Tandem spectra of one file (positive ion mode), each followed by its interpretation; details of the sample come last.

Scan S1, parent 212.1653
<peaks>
m_z 69.071, rel 100, id C5H9+ loss of C7H13NO2
m_z 166.158, rel 90, id C11H20N+ loss of CH2O2
m_z 83.086, rel 75, id C6H11+ loss of C6H11NO2
m_z 93.070, rel 71, id C7H9+ loss of C5H13NO2
m_z 57.066, rel 46
m_z 55.053, rel 45, id C4H7+ loss of C8H15NO2
m_z 83.052, rel 43
m_z 71.051, rel 37
m_z 149.134, rel 35
m_z 58.062, rel 31
m_z 111.079, rel 27, id C7H11O+ loss of C5H11NO
m_z 97.062, rel 26
m_z 159.110, rel 26
m_z 86.060, rel 23, id C4H8NO+ loss of C8H14O
m_z 121.096, rel 23
m_z 100.071, rel 23
m_z 128.106, rel 20, id C7H14NO+ loss of C5H8O
m_z 110.098, rel 19, id C7H12N+ loss of C5H10O2
m_z 131.084, rel 19
m_z 212.162, rel 16, id C12H22NO2+ precursor
m_z 167.143, rel 16, id C11H19O+ loss of CH3NO
m_z 67.052, rel 15
</peaks>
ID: Composition C12H22NO2+; not identified further. Eluted at 1069 s.

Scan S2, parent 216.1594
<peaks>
m_z 153.127, rel 100, id C10H17O+ loss of CH5NO2
m_z 55.052, rel 50
m_z 95.085, rel 44, id C7H11+ loss of C4H11NO3
m_z 152.143, rel 41, id C10H18N+ loss of CH2O2 + H2O
m_z 135.117, rel 38, id C10H15+ loss of CH7NO3
m_z 180.138, rel 37, id C11H18NO+ loss of 2 H2O
m_z 100.075, rel 32, id C5H10NO+ loss of C6H12O2
m_z 107.089, rel 30
m_z 114.092, rel 29, id C6H12NO+ loss of C5H10O2
m_z 72.079, rel 25, id C4H10N+ loss of C7H12O3
m_z 86.060, rel 24, id C4H8NO+ loss of C7H14O2
m_z 198.153, rel 22
m_z 93.067, rel 17
m_z 121.099, rel 17
m_z 170.159, rel 15
m_z 111.083, rel 15
m_z 72.985, rel 13
m_z 97.061, rel 13
m_z 85.060, rel 11
m_z 129.097, rel 10
m_z 83.082, rel 8
m_z 181.117, rel 8
</peaks>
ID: Composition C11H22NO3+; not identified further. Eluted at 919 s.

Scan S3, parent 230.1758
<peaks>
m_z 83.084, rel 100, id C6H11+ loss of C6H13NO3
m_z 166.156, rel 71
m_z 149.132, rel 61, id C11H17+ loss of CH7NO3
m_z 194.154, rel 42, id C12H20NO+ loss of 2 H2O
m_z 55.054, rel 29, id C4H7+ loss of C8H17NO3
m_z 121.096, rel 28
m_z 69.070, rel 25, id C5H9+ loss of C7H15NO3
m_z 95.087, rel 20, id C7H11+ loss of C5H13NO3
m_z 107.081, rel 18
m_z 79.054, rel 16, id C6H7+ loss of C6H17NO3
m_z 81.068, rel 16
m_z 110.096, rel 15, id C7H12N+ loss of C5H12O3
m_z 109.101, rel 14, id C8H13+ loss of C4H11NO3
m_z 97.061, rel 13
m_z 99.084, rel 13
m_z 195.134, rel 10
m_z 72.082, rel 10, id C4H10N+ loss of C8H14O3
m_z 93.067, rel 9
m_z 114.090, rel 8, id C6H12NO+ loss of C6H12O2
m_z 212.169, rel 8
m_z 91.050, rel 8
m_z 124.112, rel 7, id C8H14N+ loss of C4H10O3
</peaks>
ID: Ion C12H24NO3+, likely [M+H]+ of C12H23NO3; structure open. Eluted at 1093 s.
Ranked candidates for C12H23NO3 [M+H]+: 12-amino-12-oxododecanoic acid, NC(=O)CCCCCCCCCCC(=O)O (in silico), p=0.20 | not listed, p=0.80

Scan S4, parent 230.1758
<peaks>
m_z 83.086, rel 100, id C6H11+ loss of C6H13NO3
m_z 212.162, rel 68, id C12H22NO2+ loss of H2O
m_z 167.144, rel 65
m_z 149.132, rel 59, id C11H17+ loss of CH7NO3
m_z 166.157, rel 55
m_z 194.155, rel 50, id C12H20NO+ loss of 2 H2O
m_z 69.068, rel 46
m_z 121.102, rel 45, id C9H13+ loss of C3H11NO3
m_z 55.055, rel 41, id C4H7+ loss of C8H17NO3
m_z 93.068, rel 38, id C7H9+ loss of C5H15NO3
m_z 111.080, rel 36, id C7H11O+ loss of C5H13NO2
m_z 184.167, rel 33
m_z 57.067, rel 30
m_z 86.059, rel 28, id C4H8NO+ loss of C8H16O2
m_z 85.067, rel 25
m_z 125.091, rel 22
m_z 71.085, rel 19, id C5H11+ loss of C7H13NO3
m_z 100.075, rel 17, id C5H10NO+ loss of C7H14O2
m_z 109.098, rel 13
m_z 107.085, rel 13, id C8H11+ loss of C4H13NO3
m_z 97.072, rel 12
m_z 67.055, rel 11, id C5H7+ loss of C7H17NO3
</peaks>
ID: Composition C12H24NO3+; not identified further. Eluted at 1067 s.

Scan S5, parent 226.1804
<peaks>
m_z 95.085, rel 100, id C7H11+ loss of C6H13NO2
m_z 83.086, rel 97, id C6H11+ loss of C7H13NO2
m_z 180.172, rel 90
m_z 57.071, rel 70, id C4H9+ loss of C9H15NO2
m_z 55.055, rel 65, id C4H7+ loss of C9H17NO2
m_z 163.148, rel 53, id C12H19+ loss of CH5NO2
m_z 208.167, rel 49
m_z 69.069, rel 48, id C5H9+ loss of C8H15NO2
m_z 79.054, rel 47, id C6H7+ loss of C7H17NO2
m_z 107.086, rel 38, id C8H11+ loss of C5H13NO2
m_z 121.103, rel 31
m_z 63.019, rel 31
m_z 97.098, rel 31
m_z 100.068, rel 30
m_z 110.097, rel 30, id C7H12N+ loss of C6H12O2
m_z 97.056, rel 28
m_z 81.070, rel 26, id C6H9+ loss of C7H15NO2
m_z 124.109, rel 23
m_z 138.127, rel 21, id C9H16N+ loss of C4H8O2
m_z 71.084, rel 19
m_z 142.118, rel 19
m_z 93.067, rel 17
</peaks>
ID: Composition C13H24NO2+; not identified further. Eluted at 1221 s.

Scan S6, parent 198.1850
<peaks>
m_z 55.055, rel 100, id C4H7+ loss of C8H17NO
m_z 69.069, rel 77, id C5H9+ loss of C7H15NO
m_z 97.101, rel 67, id C7H13+ loss of C5H11NO
m_z 57.070, rel 58, id C4H9+ loss of C8H15NO
m_z 73.064, rel 54, id C4H9O+ loss of C8H15N
m_z 83.087, rel 45
m_z 97.063, rel 41
m_z 163.145, rel 40
m_z 198.185, rel 34, id C12H24NO+ precursor
m_z 121.099, rel 28
m_z 93.070, rel 27, id C7H9+ loss of C5H15NO
m_z 72.079, rel 26, id C4H10N+ loss of C8H14O
m_z 58.060, rel 21
m_z 55.016, rel 18
m_z 69.034, rel 15, id C4H5O+ loss of C8H19N
m_z 71.083, rel 15
m_z 95.082, rel 15
m_z 111.084, rel 14
m_z 59.048, rel 14, id C3H7O+ loss of C9H17N
m_z 57.033, rel 14, id C3H5O+ loss of C9H19N
m_z 156.170, rel 11
m_z 123.116, rel 11, id C9H15+ loss of C3H9NO
</peaks>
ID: Composition C12H24NO+; not identified further. Eluted at 1209 s.

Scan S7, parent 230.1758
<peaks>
m_z 166.158, rel 100, id C11H20N+ loss of CH2O2 + H2O
m_z 194.153, rel 85, id C12H20NO+ loss of 2 H2O
m_z 67.056, rel 75, id C5H7+ loss of C7H17NO3
m_z 149.131, rel 72, id C11H17+ loss of CH7NO3
m_z 83.085, rel 55, id C6H11+ loss of C6H13NO3
m_z 212.163, rel 54, id C12H22NO2+ loss of H2O
m_z 69.067, rel 44
m_z 195.138, rel 42, id C12H19O2+ loss of H2O + NH3
m_z 57.070, rel 30, id C4H9+ loss of C8H15NO3
m_z 93.066, rel 21
m_z 184.166, rel 21
m_z 56.045, rel 19
m_z 55.015, rel 19
m_z 57.034, rel 19, id C3H5O+ loss of C9H19NO2
m_z 95.087, rel 18, id C7H11+ loss of C5H13NO3
m_z 55.055, rel 18, id C4H7+ loss of C8H17NO3
m_z 167.147, rel 17
m_z 107.083, rel 15
m_z 125.095, rel 13, id C8H13O+ loss of C4H11NO2
m_z 121.101, rel 12, id C9H13+ loss of C3H11NO3
m_z 114.081, rel 12
m_z 91.045, rel 9
</peaks>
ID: Ion C12H24NO3+, likely [M+H]+ of C12H23NO3; structure open. Eluted at 1092 s.
Ranked candidates for C12H23NO3 [M+H]+: 12-amino-12-oxododecanoic acid, NC(=O)CCCCCCCCCCC(=O)O (in silico), p=0.20 | not listed, p=0.80

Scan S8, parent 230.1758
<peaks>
m_z 166.158, rel 100, id C11H20N+ loss of CH2O2 + H2O
m_z 194.153, rel 71, id C12H20NO+ loss of 2 H2O
m_z 83.085, rel 66, id C6H11+ loss of C6H13NO3
m_z 149.130, rel 65
m_z 81.068, rel 51, id C6H9+ loss of C6H15NO3
m_z 69.069, rel 33, id C5H9+ loss of C7H15NO3
m_z 167.143, rel 30, id C11H19O+ loss of CH5NO2
m_z 121.103, rel 24
m_z 79.052, rel 24
m_z 195.135, rel 23
m_z 117.068, rel 22
m_z 184.168, rel 22, id C11H22NO+ loss of CH2O2
m_z 212.165, rel 21, id C12H22NO2+ loss of H2O
m_z 97.066, rel 18, id C6H9O+ loss of C6H15NO2
m_z 111.083, rel 18
m_z 107.079, rel 16
m_z 57.069, rel 15, id C4H9+ loss of C8H15NO3
m_z 67.055, rel 15, id C5H7+ loss of C7H17NO3
m_z 83.049, rel 14, id C5H7O+ loss of C7H17NO2
m_z 159.114, rel 14
m_z 124.120, rel 12
m_z 77.041, rel 11
</peaks>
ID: Ion C12H24NO3+, likely [M+H]+ of C12H23NO3; structure open. Eluted at 1082 s.
Ranked candidates for C12H23NO3 [M+H]+: 12-amino-12-oxododecanoic acid, NC(=O)CCCCCCCCCCC(=O)O (in silico), p=0.20 | not listed, p=0.80

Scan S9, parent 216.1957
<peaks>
m_z 57.070, rel 100, id C4H9+ loss of C8H17NO2
m_z 163.147, rel 74, id C12H19+ loss of 2 H2O + NH3
m_z 55.053, rel 60, id C4H7+ loss of C8H19NO2
m_z 97.099, rel 58
m_z 83.083, rel 51
m_z 97.065, rel 50, id C6H9O+ loss of C6H17NO
m_z 69.068, rel 46, id C5H9+ loss of C7H17NO2
m_z 111.077, rel 43
m_z 107.083, rel 41
m_z 121.100, rel 40, id C9H13+ loss of C3H13NO2
m_z 123.117, rel 39, id C9H15+ loss of C3H11NO2
m_z 109.099, rel 29
m_z 93.068, rel 27
m_z 71.087, rel 16, id C5H11+ loss of C7H15NO2
m_z 81.067, rel 13
m_z 137.130, rel 12
m_z 199.169, rel 12, id C12H23O2+ loss of NH3
m_z 83.051, rel 12
m_z 139.111, rel 12, id C9H15O+ loss of C3H11NO
m_z 72.045, rel 10, id C3H6NO+ loss of C9H20O
m_z 114.092, rel 10, id C6H12NO+ loss of C6H14O
m_z 95.083, rel 9
</peaks>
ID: Composition C12H26NO2+; not identified further. Eluted at 1084 s.

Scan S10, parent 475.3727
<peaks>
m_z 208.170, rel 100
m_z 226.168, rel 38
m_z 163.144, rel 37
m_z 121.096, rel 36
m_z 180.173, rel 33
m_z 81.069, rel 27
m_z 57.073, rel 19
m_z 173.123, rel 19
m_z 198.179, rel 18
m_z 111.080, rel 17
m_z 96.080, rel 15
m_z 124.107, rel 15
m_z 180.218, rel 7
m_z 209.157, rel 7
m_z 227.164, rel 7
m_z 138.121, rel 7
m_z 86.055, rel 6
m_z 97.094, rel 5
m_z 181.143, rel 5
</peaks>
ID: Unassigned. Eluted at 1228 s.

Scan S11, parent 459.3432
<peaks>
m_z 194.155, rel 100, id C12H20NO+
m_z 149.132, rel 71, id C11H17+
m_z 166.157, rel 41, id C11H20N+
m_z 212.163, rel 37, id C12H22NO2+
m_z 55.054, rel 24, id C4H7+
m_z 93.065, rel 18, id C2H9N2O2+
m_z 167.141, rel 13
m_z 121.096, rel 11, id C4H13N2O2+
m_z 69.073, rel 9
m_z 81.073, rel 6
m_z 83.050, rel 5, id C5H7O+
m_z 185.085, rel 5
m_z 177.122, rel 5, id C7H17N2O3+
m_z 125.138, rel 4
</peaks>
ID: Composition C24H47N2O6+; not identified further. Another ion of the same compound would help confirm this. Eluted at 1056 s.

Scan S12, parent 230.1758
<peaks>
m_z 166.158, rel 100, id C11H20N+ loss of CH2O2 + H2O
m_z 149.132, rel 81, id C11H17+ loss of CH7NO3
m_z 194.150, rel 60
m_z 83.085, rel 42, id C6H11+ loss of C6H13NO3
m_z 167.143, rel 34, id C11H19O+ loss of CH5NO2
m_z 93.068, rel 31, id C7H9+ loss of C5H15NO3
m_z 107.084, rel 27, id C8H11+ loss of C4H13NO3
m_z 69.069, rel 26, id C5H9+ loss of C7H15NO3
m_z 81.072, rel 23
m_z 110.096, rel 21, id C7H12N+ loss of C5H12O3
m_z 184.166, rel 20
m_z 55.055, rel 20, id C4H7+ loss of C8H17NO3
m_z 109.099, rel 19
m_z 128.105, rel 17
m_z 57.031, rel 17
m_z 101.097, rel 16, id C6H13O+ loss of C6H11NO2
m_z 212.163, rel 15, id C12H22NO2+ loss of H2O
m_z 121.101, rel 12, id C9H13+ loss of C3H11NO3
m_z 111.080, rel 11, id C7H11O+ loss of C5H13NO2
m_z 97.096, rel 11
m_z 97.063, rel 10, id C6H9O+ loss of C6H15NO2
m_z 55.017, rel 10, id C3H3O+ loss of C9H21NO2
</peaks>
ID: Ion C12H24NO3+, likely [M+H]+ of C12H23NO3; structure open. Eluted at 1080 s.
Ranked candidates for C12H23NO3 [M+H]+: 12-amino-12-oxododecanoic acid, NC(=O)CCCCCCCCCCC(=O)O (in silico), p=0.20 | not listed, p=0.80

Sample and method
Organism: Vibrio cholerae
Acquired on: 6530A Q-TOF LC/MS
This injection: medium: Lysogeny Broth; strain: O1 El Tor A1552 smooth variant
Dataset: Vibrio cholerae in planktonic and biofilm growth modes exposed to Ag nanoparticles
